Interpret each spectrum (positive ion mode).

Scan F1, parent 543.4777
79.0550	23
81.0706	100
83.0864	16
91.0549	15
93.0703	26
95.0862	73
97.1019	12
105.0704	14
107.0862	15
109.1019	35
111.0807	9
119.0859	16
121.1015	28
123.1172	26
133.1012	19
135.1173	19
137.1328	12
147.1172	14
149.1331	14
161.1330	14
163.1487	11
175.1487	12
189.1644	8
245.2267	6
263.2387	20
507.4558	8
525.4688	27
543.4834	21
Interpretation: Main product ions: 525.4688 C36H61O2+, 123.1172 C9H15+, 121.1015 C9H13+, 109.1019 C8H13+, 95.0862 C7H11+, 81.0706 C6H9+. Composition C36H63O3+; not identified further. (p = 0.97). tR 681 s.

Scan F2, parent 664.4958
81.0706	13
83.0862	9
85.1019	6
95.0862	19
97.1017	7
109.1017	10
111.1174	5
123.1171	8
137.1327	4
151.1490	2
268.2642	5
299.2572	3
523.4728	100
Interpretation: Composition C35H71NO8P+; not identified further. Likely class: Glycerophospholipids. (p = 1.00). tR 599 s.

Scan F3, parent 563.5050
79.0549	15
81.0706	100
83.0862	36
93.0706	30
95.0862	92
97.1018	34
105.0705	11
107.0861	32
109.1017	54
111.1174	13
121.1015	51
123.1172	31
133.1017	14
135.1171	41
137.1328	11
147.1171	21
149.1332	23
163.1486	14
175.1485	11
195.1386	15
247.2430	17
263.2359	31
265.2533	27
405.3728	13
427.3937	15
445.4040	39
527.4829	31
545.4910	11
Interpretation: Assigned ions: 445.4040 C30H53O2+, 135.1171 C10H15+, 121.1015 C9H13+, 109.1017 C8H13+, 95.0862 C7H11+, 81.0706 C6H9+. Composition C36H67O4+; not identified further. (p = 0.97). tR 708 s.

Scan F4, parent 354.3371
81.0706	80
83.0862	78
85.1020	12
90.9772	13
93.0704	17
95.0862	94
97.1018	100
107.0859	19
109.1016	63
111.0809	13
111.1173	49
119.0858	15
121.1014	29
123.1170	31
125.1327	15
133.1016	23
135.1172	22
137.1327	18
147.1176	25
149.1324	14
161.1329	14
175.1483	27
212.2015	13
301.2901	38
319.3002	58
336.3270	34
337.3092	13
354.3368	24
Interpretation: Fragments: 97.1018 C7H13+, 95.0862 C7H11+, 83.0862 C6H11+, 81.0706 C6H9+. Composition C22H44NO2+; not identified further. (p = 0.96). tR 632 s.

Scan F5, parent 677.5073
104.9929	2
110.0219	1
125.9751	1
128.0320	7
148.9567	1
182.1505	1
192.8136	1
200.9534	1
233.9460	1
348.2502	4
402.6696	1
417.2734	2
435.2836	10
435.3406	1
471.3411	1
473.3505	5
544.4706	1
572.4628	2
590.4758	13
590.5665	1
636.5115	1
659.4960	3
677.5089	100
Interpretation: Peaks explained: 659.4960 C37H68N2NaO6+, 590.4758 C34H65NNaO5+, 473.3505 C26H49O7+, 435.2836 C22H40N2NaO5+, 417.2734 C22H38N2NaO4+, 128.0320 C3H7NNaO3+. C37H70N2NaO7+; most likely C37H70N2O7 as [M+Na]+. No structure assigned. (p = 0.95). tR 722 s.
Chance of each structure for C37H70N2O7 [M+Na]+: CC(C)CCCCCCCCCCCC(=O)OC(CCCCCCCCCCCC(C)C)CC(=O)NCC(=O)NC(CO)C(=O)O (0.50) | NAGlySer 15:0/17:0, CCCCCCCCCCCCCCC(=O)OC(CCCCCCCC)CCCCCCCC(=O)NCC(=O)NC(CO)C(=O)O (0.11) | CCCC(C)CCCCCCCCCC(CC(=O)NCC(=O)NC(CO)C(=O)O)OC(=O)CCCCCCCCCCCC(C)C (0.04) | not listed (0.35)

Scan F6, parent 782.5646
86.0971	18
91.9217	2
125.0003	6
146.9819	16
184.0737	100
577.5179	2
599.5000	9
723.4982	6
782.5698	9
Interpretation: Assigned ions: 723.4982 C39H73NaO8P+, 599.5000 C37H68NaO4+, 146.9819 C2H5NaO4P+, 86.0971 C5H12N+. Composition C42H82NNaO8P+; not identified further. Likely class: Glycerophospholipids. (p = 0.97). tR 630 s.

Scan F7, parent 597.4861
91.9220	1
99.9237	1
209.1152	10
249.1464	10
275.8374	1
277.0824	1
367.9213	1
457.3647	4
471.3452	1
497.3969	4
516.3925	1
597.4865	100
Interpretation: Composition C37H66NaO4+; not identified further. This ion alone may not settle the call. (p = 0.95). tR 720 s.

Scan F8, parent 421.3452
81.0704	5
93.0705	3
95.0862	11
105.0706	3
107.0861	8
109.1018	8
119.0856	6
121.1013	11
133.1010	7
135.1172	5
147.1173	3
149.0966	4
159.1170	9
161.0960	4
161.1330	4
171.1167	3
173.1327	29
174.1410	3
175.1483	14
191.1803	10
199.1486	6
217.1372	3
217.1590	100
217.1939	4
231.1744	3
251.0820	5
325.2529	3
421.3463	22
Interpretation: Composition C30H45O+; not identified further. Likely class: Prenol lipids. (p = 0.99). tR 680 s.

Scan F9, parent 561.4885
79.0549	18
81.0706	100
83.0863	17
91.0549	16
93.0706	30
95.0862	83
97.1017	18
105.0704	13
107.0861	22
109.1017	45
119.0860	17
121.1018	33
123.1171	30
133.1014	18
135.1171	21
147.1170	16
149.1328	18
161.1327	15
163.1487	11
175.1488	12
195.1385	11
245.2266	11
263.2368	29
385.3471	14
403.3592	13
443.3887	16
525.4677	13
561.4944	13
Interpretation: Composition C36H65O4+; not identified further. Likely class: Fatty Acyls. (p = 1.00). tR 680 s.

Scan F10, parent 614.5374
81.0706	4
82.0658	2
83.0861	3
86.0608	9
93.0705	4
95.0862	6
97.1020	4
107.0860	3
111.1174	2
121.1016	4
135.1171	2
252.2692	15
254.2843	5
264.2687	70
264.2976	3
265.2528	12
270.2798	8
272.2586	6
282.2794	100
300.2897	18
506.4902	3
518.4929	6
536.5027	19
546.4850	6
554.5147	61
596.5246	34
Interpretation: Assigned ions: 554.5147 C34H68NO4+, 282.2794 C18H36NO+, 264.2687 C18H34N+. Level 4: C36H71NO6 | [M+H]+. tR 749 s.

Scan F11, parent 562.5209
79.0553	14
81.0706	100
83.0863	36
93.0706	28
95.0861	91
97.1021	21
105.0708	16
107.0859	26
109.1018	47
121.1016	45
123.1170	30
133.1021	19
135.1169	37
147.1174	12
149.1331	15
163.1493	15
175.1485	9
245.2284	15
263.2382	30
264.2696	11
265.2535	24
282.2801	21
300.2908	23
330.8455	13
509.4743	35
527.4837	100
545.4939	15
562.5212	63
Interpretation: Ion C36H68NO3+; neutral C36H67NO3, RDBE 4; structure open. tR 762 s.

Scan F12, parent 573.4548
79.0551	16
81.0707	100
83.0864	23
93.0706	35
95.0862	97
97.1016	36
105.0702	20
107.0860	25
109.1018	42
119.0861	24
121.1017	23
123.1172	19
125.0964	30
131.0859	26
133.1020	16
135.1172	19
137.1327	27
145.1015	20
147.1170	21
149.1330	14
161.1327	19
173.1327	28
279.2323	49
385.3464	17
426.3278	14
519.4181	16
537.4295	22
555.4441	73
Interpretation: Composition C36H61O5+; not identified further. (p = 0.96). tR 649 s.

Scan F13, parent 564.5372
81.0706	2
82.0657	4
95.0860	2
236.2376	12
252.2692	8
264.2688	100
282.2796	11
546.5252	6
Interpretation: Fragments are those of a ceramide. Mass fits Cer 18:1;O2/18:1, C36H69NO3, as [M+H]+. Double-bond positions are not determined. tR 789 s.

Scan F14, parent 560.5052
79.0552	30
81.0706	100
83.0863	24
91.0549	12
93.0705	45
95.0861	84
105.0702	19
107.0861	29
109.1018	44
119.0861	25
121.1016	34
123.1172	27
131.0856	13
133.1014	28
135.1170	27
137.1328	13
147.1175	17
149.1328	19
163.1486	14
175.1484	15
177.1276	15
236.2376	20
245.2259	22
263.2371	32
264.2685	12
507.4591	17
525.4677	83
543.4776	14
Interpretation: Peaks explained: 95.0861 C7H11+, 81.0706 C6H9+. Best ion formula, uncertain: C36H66NO3+. (p = 0.74). tR 713 s.

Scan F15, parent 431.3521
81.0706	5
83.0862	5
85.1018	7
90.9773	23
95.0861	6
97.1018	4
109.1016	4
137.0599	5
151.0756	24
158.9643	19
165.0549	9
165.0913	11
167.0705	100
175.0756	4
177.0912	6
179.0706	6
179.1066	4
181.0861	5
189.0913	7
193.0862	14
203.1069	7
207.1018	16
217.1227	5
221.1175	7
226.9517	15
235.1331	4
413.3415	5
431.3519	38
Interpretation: Assigned ions: 207.1018 C12H15O3+, 193.0862 C11H13O3+, 167.0705 C9H11O3+, 165.0913 C10H13O2+, 165.0549 C9H9O3+, 151.0756 C9H11O2+. Composition C28H47O3+; not identified further. (p = 0.99). tR 700 s.

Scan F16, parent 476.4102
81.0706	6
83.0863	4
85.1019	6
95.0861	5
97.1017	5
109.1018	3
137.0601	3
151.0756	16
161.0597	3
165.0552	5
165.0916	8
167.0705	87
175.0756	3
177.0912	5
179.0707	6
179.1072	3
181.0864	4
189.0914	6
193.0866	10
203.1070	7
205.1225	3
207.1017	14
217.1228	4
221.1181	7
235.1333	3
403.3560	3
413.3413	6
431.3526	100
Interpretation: Assigned ions: 431.3526 C28H47O3+, 207.1017 C12H15O3+, 167.0705 C9H11O3+, 151.0756 C9H11O2+. Formula only (level 4): C30H53NO3, [M+H]+. tR 699 s.

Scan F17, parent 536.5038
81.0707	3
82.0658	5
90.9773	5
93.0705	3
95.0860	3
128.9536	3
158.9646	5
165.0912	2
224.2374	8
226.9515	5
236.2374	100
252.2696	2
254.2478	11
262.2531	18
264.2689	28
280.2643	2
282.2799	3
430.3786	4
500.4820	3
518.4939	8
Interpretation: Fragment formulas: 264.2689 C18H34N+, 262.2531 C18H32N+, 254.2478 C16H32NO+, 236.2374 C16H30N+. C34H66NO3+; most likely C34H65NO3 as [M+H]+. No structure assigned. Likely class: Sphingolipids. (p = 0.97). tR 736 s.

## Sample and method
Source: Mus musculus
MS platform: Q Exactive
Study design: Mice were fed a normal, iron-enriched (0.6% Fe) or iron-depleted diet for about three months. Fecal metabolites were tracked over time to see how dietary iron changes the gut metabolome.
Health: healthy
Extract: methanol-water (4:1)
Material: feces
Method: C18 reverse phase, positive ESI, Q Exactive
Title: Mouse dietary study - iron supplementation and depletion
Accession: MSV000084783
